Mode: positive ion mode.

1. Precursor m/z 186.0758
mass = 80.0497; I = 8; ann = C5H6N+ / mass = 81.0336; I = 32; ann = C5H5O+ / mass = 84.0445; I = 16; ann = C4H6NO+ / mass = 84.0809; I = 6; ann = C5H10N+ / mass = 84.9598; I = 5 / mass = 86.0600; I = 4; ann = C4H8NO+ / mass = 88.0757; I = 11; ann = C4H10NO+ loss of C4H2O3 / mass = 96.0442; I = 9; ann = C5H6NO+ loss of C3H6O3 / mass = 97.0284; I = 44; ann = C5H5O2+ loss of C3H7NO2 / mass = 98.0600; I = 32; ann = C5H8NO+ loss of C3H4O3 / mass = 99.0440; I = 7; ann = C5H7O2+ loss of C3H5NO2 / mass = 100.0756; I = 5; ann = C5H10NO+ loss of C3H2O3 / mass = 108.0444; I = 5; ann = C6H6NO+ loss of C2H6O3 / mass = 109.0285; I = 17; ann = C6H5O2+ loss of C2H7NO2 / mass = 112.0758; I = 11; ann = C6H10NO+ loss of C2H2O3 / mass = 115.0867; I = 4 / mass = 122.0600; I = 9; ann = C7H8NO+ loss of CH2O2 + H2O / mass = 124.0392; I = 5; ann = C6H6NO2+ loss of C2H6O2 / mass = 126.0549; I = 100; ann = C6H8NO2+ loss of C2H4O2 / mass = 126.0912; I = 7 / mass = 127.0391; I = 14; ann = C6H7O3+ loss of C2H5NO / mass = 128.9507; I = 7 / mass = 129.1021; I = 7 / mass = 133.9646; I = 4 / mass = 138.0549; I = 15; ann = C7H8NO2+ loss of CH4O2 / mass = 140.0706; I = 43; ann = C7H10NO2+ loss of CH2O2 / mass = 141.0658; I = 9 / mass = 141.1022; I = 5 / mass = 144.0655; I = 74; ann = C6H10NO3+ loss of C2H2O / mass = 146.9611; I = 5 / mass = 150.0548; I = 17; ann = C8H8NO2+ loss of 2 H2O / mass = 154.0976; I = 5 / mass = 168.0655; I = 31; ann = C8H10NO3+ loss of H2O / mass = 168.1016; I = 4 / mass = 169.0973; I = 4 / mass = 186.0768; I = 21; ann = C8H12NO4+ precursor
Interpretation: Composition C8H12NO4+; not identified further. Confidence 1.00. tR 0.4 min.

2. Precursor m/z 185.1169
mass = 79.0544; I = 7; ann = C6H7+ / mass = 81.0699; I = 10; ann = C6H9+ / mass = 83.0491; I = 2 / mass = 84.9597; I = 44 / mass = 85.0649; I = 3 / mass = 86.0601; I = 2 / mass = 86.0964; I = 8 / mass = 91.0542; I = 3 / mass = 93.0698; I = 15; ann = C7H9+ loss of C3H8O3 / mass = 95.0853; I = 7; ann = C7H11+ loss of C3H6O3 / mass = 97.0645; I = 4 / mass = 97.1012; I = 2 / mass = 98.0599; I = 2 / mass = 102.9702; I = 12 / mass = 105.0698; I = 13; ann = C8H9+ loss of C2H8O3 / mass = 107.0854; I = 100; ann = C8H11+ loss of C2H6O3 / mass = 109.0647; I = 38; ann = C7H9O+ loss of C3H8O2 / mass = 111.0439; I = 3 / mass = 114.9559; I = 2 / mass = 116.9718; I = 3 / mass = 120.9807; I = 10 / mass = 121.1010; I = 52; ann = C9H13+ loss of CH2O2 + H2O / mass = 125.0959; I = 5; ann = C8H13O+ loss of C2H4O2 / mass = 125.9861; I = 2 / mass = 127.0752; I = 4 / mass = 131.0852; I = 10; ann = C10H11+ loss of 3 H2O / mass = 134.0123; I = 2 / mass = 139.1117; I = 16; ann = C9H15O+ loss of CH2O2 / mass = 143.9966; I = 10 / mass = 149.0960; I = 81; ann = C10H13O+ loss of 2 H2O / mass = 149.1324; I = 3 / mass = 162.0072; I = 7 / mass = 167.1065; I = 83; ann = C10H15O2+ loss of H2O
Interpretation: Ion C10H17O3+, likely [M+H]+ of C10H16O3; structure open. Confidence 0.94. tR 2.2 min.
Ranked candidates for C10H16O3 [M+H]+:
  3-isopropenyl-6-oxoheptanoic acid, C=C(C)C(CCC(C)=O)CC(=O)O, p=0.16
  CC(=O)CCCCC1CCC(=O)O1 (in silico), p=0.08
  not listed, p=0.76

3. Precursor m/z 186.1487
mass = 79.0541; I = 3 / mass = 81.0700; I = 100; ann = C6H9+ / mass = 83.0855; I = 3 / mass = 84.9595; I = 21 / mass = 85.0648; I = 31; ann = C5H9O+ / mass = 91.0542; I = 9; ann = C7H7+ loss of C3H13NO2 / mass = 93.0701; I = 3 / mass = 95.0852; I = 3 / mass = 102.9703; I = 4 / mass = 107.0854; I = 4 / mass = 109.1012; I = 11; ann = C8H13+ loss of C2H7NO2 / mass = 123.0803; I = 2 / mass = 123.1167; I = 32; ann = C9H15+ loss of CH5NO2 / mass = 133.1011; I = 19; ann = C10H13+ loss of 2 H2O + NH3 / mass = 135.0073; I = 3 / mass = 151.1116; I = 15; ann = C10H15O+ loss of H2O + NH3 / mass = 163.0028; I = 8 / mass = 169.1224; I = 9; ann = C10H17O2+ loss of NH3 / mass = 186.1490; I = 11; ann = C10H20NO2+ precursor
Interpretation: Composition C10H20NO2+; not identified further. Confidence 1.00. tR 2.6 min.

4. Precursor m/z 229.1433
mass = 81.0701; I = 10; ann = C6H9+ / mass = 83.0856; I = 4; ann = C6H11+ / mass = 85.0646; I = 3 / mass = 91.0543; I = 3 / mass = 93.0699; I = 4 / mass = 95.0853; I = 3 / mass = 97.0649; I = 2 / mass = 103.0388; I = 3 / mass = 107.0856; I = 3 / mass = 109.1011; I = 100; ann = C8H13+ / mass = 111.0799; I = 5; ann = C7H11O+ / mass = 119.0853; I = 7; ann = C9H11+ / mass = 137.0961; I = 8; ann = C9H13O+ loss of C3H8O3 / mass = 155.1062; I = 9; ann = C9H15O2+ loss of C3H6O2 / mass = 173.1175; I = 24; ann = C9H17O3+ loss of C3H4O / mass = 211.1328; I = 3 / mass = 229.1429; I = 44; ann = C12H21O4+ precursor
Interpretation: Ion C12H21O4+, likely [M+H]+ of C12H20O4; structure open. Confidence 0.92. tR 2.6 min.

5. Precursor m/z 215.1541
mass = 81.0700; I = 6; ann = C6H9+ / mass = 83.0860; I = 3 / mass = 95.0855; I = 13; ann = C7H11+ / mass = 105.0700; I = 4; ann = C8H9+ / mass = 109.1012; I = 5; ann = C8H13+ / mass = 123.1069; I = 3 / mass = 123.1162; I = 3 / mass = 133.1010; I = 14; ann = C10H13+ loss of C4H6N2 / mass = 144.0806; I = 47; ann = C10H10N+ loss of C4H9N / mass = 151.1116; I = 5 / mass = 156.0807; I = 4; ann = C11H10N+ loss of C3H9N / mass = 161.1311; I = 4 / mass = 196.2060; I = 3 / mass = 198.1274; I = 100; ann = C14H16N+ loss of NH3 / mass = 215.1550; I = 33; ann = C14H19N2+ precursor
Interpretation: Ion C14H19N2+, likely [M+H]+ of C14H18N2; structure open. Confidence 0.92. tR 2.7 min.
Ranked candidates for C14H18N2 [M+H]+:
  8,16-diazatetracyclo[7.4.3.01,9.02,7]hexadeca-2,4,6-triene, c1ccc2c(c1)NC13CCCCC21CCN3, p=0.04
  1-propan-2-yl-2,3,4,9-tetrahydro-1H-pyrido[3,4-b]indole, CC(C)C1NCCc2c1[nH]c1ccccc21, p=0.03
  CCCC1NCCc2c1[nH]c1ccccc21, p=0.03
  not listed, p=0.90

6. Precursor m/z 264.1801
mass = 81.0700; I = 10; ann = C6H9+ / mass = 84.0809; I = 7 / mass = 102.0914; I = 22 / mass = 113.0596; I = 100; ann = C6H9O2+ / mass = 123.1167; I = 16; ann = C9H15+ / mass = 143.0937; I = 3 / mass = 145.0495; I = 4 / mass = 193.1386; I = 2 / mass = 202.1071; I = 12; ann = C9H16NO4+ loss of C3H10O
Interpretation: Ion formula probably C12H26NO5+. Confidence 0.57. tR 2.9 min.

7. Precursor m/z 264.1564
mass = 81.0700; I = 21; ann = C6H9+ / mass = 84.0805; I = 5; ann = C5H10N+ / mass = 95.0857; I = 8; ann = C7H11+ / mass = 102.0912; I = 40; ann = C5H12NO+ / mass = 123.1169; I = 30; ann = C9H15+ / mass = 145.0491; I = 6 / mass = 193.9398; I = 4 / mass = 202.1068; I = 27 / mass = 223.9875; I = 5 / mass = 264.1563; I = 100; ann = C13H23NNaO3+ precursor
Interpretation: Composition C13H23NNaO3+; not identified further. This ion alone may not settle the call. Confidence 0.97. tR 3.0 min.

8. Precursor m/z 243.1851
mass = 81.0700; I = 2 / mass = 95.0855; I = 2 / mass = 172.1120; I = 80; ann = C12H14N+ loss of C4H9N / mass = 184.1123; I = 3 / mass = 211.1358; I = 3 / mass = 226.1591; I = 100; ann = C16H20N+ loss of NH3 / mass = 243.1851; I = 38; ann = C16H23N2+ precursor
Interpretation: Ion C16H23N2+, likely [M+H]+ of C16H22N2; structure open. Confidence 0.97. tR 3.3 min.

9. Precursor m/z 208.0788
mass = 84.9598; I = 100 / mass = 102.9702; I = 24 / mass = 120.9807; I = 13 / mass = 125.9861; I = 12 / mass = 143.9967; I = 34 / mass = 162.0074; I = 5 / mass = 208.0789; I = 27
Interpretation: Not annotated. tR 3.8 min.

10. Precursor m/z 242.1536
mass = 79.0542; I = 1 / mass = 81.0700; I = 7; ann = C6H9+ / mass = 83.0856; I = 8; ann = C6H11+ / mass = 93.0701; I = 1 / mass = 95.0855; I = 15; ann = C7H11+ / mass = 97.1013; I = 5; ann = C7H13+ / mass = 99.0801; I = 1 / mass = 101.0956; I = 1; ann = C6H13O+ / mass = 107.0856; I = 1; ann = C8H11+ / mass = 109.1012; I = 10; ann = C8H13+ / mass = 111.0804; I = 1 / mass = 115.1115; I = 1; ann = C7H15O+ / mass = 121.1010; I = 1; ann = C9H13+ / mass = 123.1170; I = 5; ann = C9H15+ / mass = 125.0959; I = 1; ann = C8H13O+ / mass = 133.1010; I = 3; ann = C10H13+ / mass = 147.1166; I = 1; ann = C11H15+ loss of C5H5NO / mass = 149.1321; I = 1; ann = C11H17+ loss of C5H3NO / mass = 159.0679; I = 3; ann = C10H9NO+• / mass = 172.0754; I = 1; ann = C11H10NO+ loss of C5H10 / mass = 179.1792; I = 4 / mass = 184.0757; I = 4; ann = C12H10NO+ loss of C4H10 / mass = 185.0834; I = 6; ann = C12H11NO+• / mass = 186.0914; I = 1; ann = C12H12NO+ loss of C4H8 / mass = 189.1634; I = 4 / mass = 207.1741; I = 2 / mass = 225.1846; I = 1 / mass = 232.1993; I = 1 / mass = 242.1538; I = 100; ann = C16H20NO+ precursor
Interpretation: Composition C16H20NO+; not identified further. Confidence 1.00. tR 3.9 min.

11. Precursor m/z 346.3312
mass = 80.9479; I = 2 / mass = 85.1010; I = 1 / mass = 88.0757; I = 10; ann = C4H10NO+ / mass = 90.9766; I = 5 / mass = 97.1294; I = 1 / mass = 118.0857; I = 4; ann = C5H12NO2+ / mass = 122.0811; I = 7; ann = C4H12NO3+ / mass = 158.2006; I = 1 / mass = 177.2167; I = 1 / mass = 213.7775; I = 1 / mass = 279.0271; I = 1 / mass = 291.1172; I = 1 / mass = 298.3097; I = 43; ann = C19H40NO+ loss of CH4O2 / mass = 328.3212; I = 2; ann = C20H42NO2+ loss of H2O / mass = 346.3316; I = 100; ann = C20H44NO3+ precursor
Interpretation: Composition C20H44NO3+; not identified further. Likely class: Organonitrogen compounds. Confidence 1.00. tR 5.2 min.
Ranked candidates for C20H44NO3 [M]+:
  CCCCCCCCCCCCCCCC[N+](O)(CCO)CCO (in silico), p=0.18
  not listed, p=0.82

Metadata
Sample origin: Homo sapiens
MS platform: Q Exactive
Preparation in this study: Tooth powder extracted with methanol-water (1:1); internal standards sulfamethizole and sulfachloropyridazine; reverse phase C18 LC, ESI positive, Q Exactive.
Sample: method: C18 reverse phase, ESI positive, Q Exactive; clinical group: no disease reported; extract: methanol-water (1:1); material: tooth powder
Data set: phase2 1000 teeth
